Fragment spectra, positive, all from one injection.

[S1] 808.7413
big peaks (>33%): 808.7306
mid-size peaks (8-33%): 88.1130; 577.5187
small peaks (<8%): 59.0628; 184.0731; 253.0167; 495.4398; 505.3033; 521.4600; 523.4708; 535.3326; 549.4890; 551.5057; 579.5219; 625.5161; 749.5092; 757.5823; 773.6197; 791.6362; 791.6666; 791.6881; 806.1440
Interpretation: Fragment formulas: 577.5187 C37H69O4+, 549.4890 C35H65O4+. Ion formula C50H98NO6+; adduct and structure open. Likely class: Glycerolipids. Eluted at 571 s.

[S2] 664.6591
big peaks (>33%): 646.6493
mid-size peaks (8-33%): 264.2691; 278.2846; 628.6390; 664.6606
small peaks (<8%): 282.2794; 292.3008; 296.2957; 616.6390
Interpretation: Assigned ions: 646.6493 C43H84NO2+, 628.6390 C43H82NO+, 278.2846 C19H36N+, 264.2691 C18H34N+. C43H86NO3+; most likely C43H85NO3 as [M+H]+. No structure assigned. Likely class: Sphingolipids. Eluted at 542 s.

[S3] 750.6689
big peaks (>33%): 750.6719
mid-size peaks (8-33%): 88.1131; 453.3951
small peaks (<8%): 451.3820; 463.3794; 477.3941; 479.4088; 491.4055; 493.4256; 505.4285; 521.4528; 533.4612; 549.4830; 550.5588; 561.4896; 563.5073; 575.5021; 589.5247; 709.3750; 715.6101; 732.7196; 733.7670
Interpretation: No confident match or formula. Eluted at 565 s.

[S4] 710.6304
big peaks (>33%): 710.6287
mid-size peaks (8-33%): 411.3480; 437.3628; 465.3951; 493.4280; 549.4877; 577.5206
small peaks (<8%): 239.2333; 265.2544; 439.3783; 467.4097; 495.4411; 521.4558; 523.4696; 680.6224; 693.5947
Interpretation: Fragment formulas: 577.5206 C37H69O4+, 549.4877 C35H65O4+, 493.4280 C31H57O4+, 465.3951 C29H53O4+, 437.3628 C27H49O4+, 411.3480 C25H47O4+. Lipid: TG 40:1 (C43H80O6, [M+NH4]+). Eluted at 550 s.

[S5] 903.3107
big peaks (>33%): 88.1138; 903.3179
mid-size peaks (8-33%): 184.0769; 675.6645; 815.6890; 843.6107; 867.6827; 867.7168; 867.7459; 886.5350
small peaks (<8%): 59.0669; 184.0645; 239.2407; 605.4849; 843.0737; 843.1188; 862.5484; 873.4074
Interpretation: Not annotated. Eluted at 541 s.

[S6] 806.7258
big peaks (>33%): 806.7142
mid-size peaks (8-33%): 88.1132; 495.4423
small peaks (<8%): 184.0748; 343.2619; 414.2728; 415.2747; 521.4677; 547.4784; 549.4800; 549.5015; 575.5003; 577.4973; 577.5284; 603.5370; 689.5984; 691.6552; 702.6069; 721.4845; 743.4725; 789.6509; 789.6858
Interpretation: Fragment formulas: 603.5370 C39H71O4+, 495.4423 C31H59O4+, 343.2619 C23H35O2+. Ion formula C50H96NO6+; adduct and structure open. Eluted at 556 s.

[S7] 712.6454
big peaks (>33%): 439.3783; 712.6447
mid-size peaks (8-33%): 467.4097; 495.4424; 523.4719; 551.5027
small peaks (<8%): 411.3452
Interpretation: Peaks explained: 551.5027 C35H67O4+, 467.4097 C29H55O4+, 439.3783 C27H51O4+. triacylglycerol; TG 40:0; C43H82O6; [M+NH4]+. Eluted at 568 s.

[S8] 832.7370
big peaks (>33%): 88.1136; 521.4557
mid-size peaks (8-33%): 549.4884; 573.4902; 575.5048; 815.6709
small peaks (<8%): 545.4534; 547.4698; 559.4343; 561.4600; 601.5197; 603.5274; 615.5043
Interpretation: Assigned ions: 575.5048 C37H67O4+, 573.4902 C37H65O4+, 549.4884 C35H65O4+, 521.4557 C33H61O4+. Ion formula C52H98NO6+; adduct and structure open. Likely class: Glycerolipids. Eluted at 561 s.

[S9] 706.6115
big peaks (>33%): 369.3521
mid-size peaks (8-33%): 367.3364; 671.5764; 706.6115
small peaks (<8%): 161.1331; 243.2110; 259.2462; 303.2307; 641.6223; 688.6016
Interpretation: Peaks explained: 671.5764 C47H75O2+, 369.3521 C27H45+. [M+NH4]+ of CE 20:4;O, C47H76O3. Eluted at 553 s.

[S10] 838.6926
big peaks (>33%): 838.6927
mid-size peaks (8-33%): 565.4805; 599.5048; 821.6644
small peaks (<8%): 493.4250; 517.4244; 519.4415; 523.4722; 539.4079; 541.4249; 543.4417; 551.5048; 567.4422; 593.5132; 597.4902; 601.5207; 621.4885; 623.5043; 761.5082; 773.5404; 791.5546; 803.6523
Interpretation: Fragment formulas: 821.6644 C53H89O6+, 599.5048 C39H67O4+, 565.4805 C35H65O5+. [M+NH4]+ of TG 50:7, C53H88O6 (rule-based lipid annotation). Sum composition; the individual chains are not resolved. Eluted at 566 s.

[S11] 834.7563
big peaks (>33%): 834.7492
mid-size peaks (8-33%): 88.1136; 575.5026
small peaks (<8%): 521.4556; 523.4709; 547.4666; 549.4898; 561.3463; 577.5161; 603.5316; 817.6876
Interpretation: Not annotated. Eluted at 573 s.

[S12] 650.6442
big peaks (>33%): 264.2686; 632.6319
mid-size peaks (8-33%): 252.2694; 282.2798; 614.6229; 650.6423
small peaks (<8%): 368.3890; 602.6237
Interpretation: Peaks explained: 632.6319 C42H82NO2+, 614.6229 C42H80NO+, 282.2798 C18H36NO+, 264.2686 C18H34N+. [M+H]+ of Cer 18:1;O2/24:0, C42H83NO3 (rule-based lipid annotation). Eluted at 532 s.

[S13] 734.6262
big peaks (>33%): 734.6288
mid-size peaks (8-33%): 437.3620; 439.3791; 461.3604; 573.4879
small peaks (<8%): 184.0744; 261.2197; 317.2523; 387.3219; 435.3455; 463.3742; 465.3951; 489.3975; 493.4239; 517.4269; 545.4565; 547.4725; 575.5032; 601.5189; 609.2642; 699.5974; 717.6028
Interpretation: Assigned ions: 717.6028 C45H81O6+, 601.5189 C39H69O4+, 573.4879 C37H65O4+, 439.3791 C27H51O4+, 437.3620 C27H49O4+, 435.3455 C27H47O4+. [M+NH4]+ of TG 42:3, C45H80O6 (rule-based lipid annotation). Eluted at 540 s.

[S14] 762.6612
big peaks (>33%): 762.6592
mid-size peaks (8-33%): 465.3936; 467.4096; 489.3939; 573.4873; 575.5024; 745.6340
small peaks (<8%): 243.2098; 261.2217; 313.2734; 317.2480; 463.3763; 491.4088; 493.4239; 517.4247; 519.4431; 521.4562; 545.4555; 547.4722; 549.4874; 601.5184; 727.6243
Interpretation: Fragment formulas: 489.3939 C31H53O4+, 467.4096 C29H55O4+. triacylglycerol; TG 44:3; C47H84O6; [M+NH4]+. Eluted at 560 s.

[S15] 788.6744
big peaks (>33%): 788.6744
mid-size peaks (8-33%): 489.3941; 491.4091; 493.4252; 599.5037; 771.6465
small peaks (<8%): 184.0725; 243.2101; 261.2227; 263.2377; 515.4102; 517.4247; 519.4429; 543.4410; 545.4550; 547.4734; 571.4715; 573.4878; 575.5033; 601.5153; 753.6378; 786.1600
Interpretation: Main product ions: 771.6465 C49H87O6+, 599.5037 C39H67O4+, 493.4252 C31H57O4+, 491.4091 C31H55O4+. [M+NH4]+ of TG 46:4, C49H86O6 (rule-based lipid annotation). Eluted at 563 s.

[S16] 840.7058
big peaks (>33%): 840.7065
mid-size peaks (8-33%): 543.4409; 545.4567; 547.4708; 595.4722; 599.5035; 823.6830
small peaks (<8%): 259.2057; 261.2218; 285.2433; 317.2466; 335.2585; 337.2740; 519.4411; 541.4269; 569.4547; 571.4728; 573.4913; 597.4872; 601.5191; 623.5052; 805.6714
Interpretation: Main product ions: 823.6830 C53H91O6+, 595.4722 C39H63O4+, 545.4567 C35H61O4+. [M+NH4]+ of TG 50:6, C53H90O6 (rule-based lipid annotation). Eluted at 572 s.

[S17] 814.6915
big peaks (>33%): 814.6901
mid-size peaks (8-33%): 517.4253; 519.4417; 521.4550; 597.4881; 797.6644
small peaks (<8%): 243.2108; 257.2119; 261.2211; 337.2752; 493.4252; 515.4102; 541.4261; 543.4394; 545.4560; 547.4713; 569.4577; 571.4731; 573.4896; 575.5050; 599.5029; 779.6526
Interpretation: [M+NH4]+ of TG 48:5, C51H88O6 (rule-based lipid annotation). Eluted at 569 s.

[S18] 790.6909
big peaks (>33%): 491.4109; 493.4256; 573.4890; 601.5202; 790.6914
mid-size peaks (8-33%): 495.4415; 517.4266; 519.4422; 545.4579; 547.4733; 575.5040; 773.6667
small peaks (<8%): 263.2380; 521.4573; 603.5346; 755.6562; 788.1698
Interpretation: Assigned ions: 601.5202 C39H69O4+, 493.4256 C31H57O4+, 491.4109 C31H55O4+. [M+NH4]+ of TG 46:3, C49H88O6 (rule-based lipid annotation). Eluted at 575 s.

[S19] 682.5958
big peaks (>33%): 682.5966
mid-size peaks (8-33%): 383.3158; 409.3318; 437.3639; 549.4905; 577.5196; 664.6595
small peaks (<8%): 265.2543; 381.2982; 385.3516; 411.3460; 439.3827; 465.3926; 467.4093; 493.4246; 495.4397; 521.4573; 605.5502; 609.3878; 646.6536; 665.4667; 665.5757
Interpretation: Peaks explained: 577.5196 C37H69O4+, 409.3318 C25H45O4+, 383.3158 C23H43O4+. [M+NH4]+ of TG 38:1, C41H76O6 (rule-based lipid annotation). Sum composition; the individual chains are not resolved. Eluted at 528 s.

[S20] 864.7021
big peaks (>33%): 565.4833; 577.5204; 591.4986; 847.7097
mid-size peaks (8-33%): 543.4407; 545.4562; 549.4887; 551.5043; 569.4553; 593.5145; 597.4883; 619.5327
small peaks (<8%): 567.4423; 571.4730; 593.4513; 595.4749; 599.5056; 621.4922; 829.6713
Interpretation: Fragments: 591.4986 C37H67O5+, 577.5204 C37H69O4+, 565.4833 C35H65O5+, 549.4887 C35H65O4+. Ion formula C55H94NO6+; adduct and structure open. Likely class: Glycerolipids. Eluted at 566 s.

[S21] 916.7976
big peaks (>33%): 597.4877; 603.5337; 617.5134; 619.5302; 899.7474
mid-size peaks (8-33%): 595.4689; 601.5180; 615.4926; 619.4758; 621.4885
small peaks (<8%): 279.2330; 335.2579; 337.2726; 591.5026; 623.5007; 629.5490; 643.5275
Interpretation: Main product ions: 629.5490 C41H73O4+, 619.5302 C39H71O5+, 617.5134 C39H69O5+, 603.5337 C39H71O4+, 601.5180 C39H69O4+, 337.2726 C21H37O3+. C57H106NO7+; most likely C57H102O7 as [M+NH4]+. No structure assigned. Likely class: Glycerolipids. Eluted at 575 s.

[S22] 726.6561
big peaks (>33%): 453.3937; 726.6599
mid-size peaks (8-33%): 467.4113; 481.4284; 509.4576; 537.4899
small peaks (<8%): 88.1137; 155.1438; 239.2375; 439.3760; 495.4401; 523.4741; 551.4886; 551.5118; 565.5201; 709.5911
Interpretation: Peaks explained: 467.4113 C29H55O4+, 453.3937 C28H53O4+. [M+NH4]+ of TG 41:0, C44H84O6 (rule-based lipid annotation). Eluted at 575 s.

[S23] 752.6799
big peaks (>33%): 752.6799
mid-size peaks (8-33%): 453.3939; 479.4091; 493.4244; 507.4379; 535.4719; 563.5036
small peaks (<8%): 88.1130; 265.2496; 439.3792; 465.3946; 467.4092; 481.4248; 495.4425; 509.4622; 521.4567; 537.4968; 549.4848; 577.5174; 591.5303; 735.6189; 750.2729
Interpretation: Peaks explained: 563.5036 C36H67O4+, 493.4244 C31H57O4+, 479.4091 C30H55O4+, 453.3939 C28H53O4+. Ion formula C46H90NO6+; adduct and structure open. Likely class: Glycerolipids. Eluted at 578 s.

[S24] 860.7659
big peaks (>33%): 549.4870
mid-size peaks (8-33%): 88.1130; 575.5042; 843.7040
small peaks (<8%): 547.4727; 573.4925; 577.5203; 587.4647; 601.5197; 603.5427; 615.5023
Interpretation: Fragments: 575.5042 C37H67O4+, 549.4870 C35H65O4+. C54H102NO6+; most likely C54H98O6 as [M+NH4]+. No structure assigned. Eluted at 578 s.

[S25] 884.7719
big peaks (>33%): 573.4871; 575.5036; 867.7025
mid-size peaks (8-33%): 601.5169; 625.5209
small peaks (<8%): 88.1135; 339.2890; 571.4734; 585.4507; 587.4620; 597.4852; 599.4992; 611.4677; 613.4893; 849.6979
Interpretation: Fragment formulas: 575.5036 C37H67O4+, 573.4871 C37H65O4+. Level 3: TG 53:5 | C56H98O6 | [M+NH4]+. Eluted at 570 s.

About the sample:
Organism or sample type: Homo sapiens
Material: plasma
Clinical group: healthy control
Treatment: rest
Method: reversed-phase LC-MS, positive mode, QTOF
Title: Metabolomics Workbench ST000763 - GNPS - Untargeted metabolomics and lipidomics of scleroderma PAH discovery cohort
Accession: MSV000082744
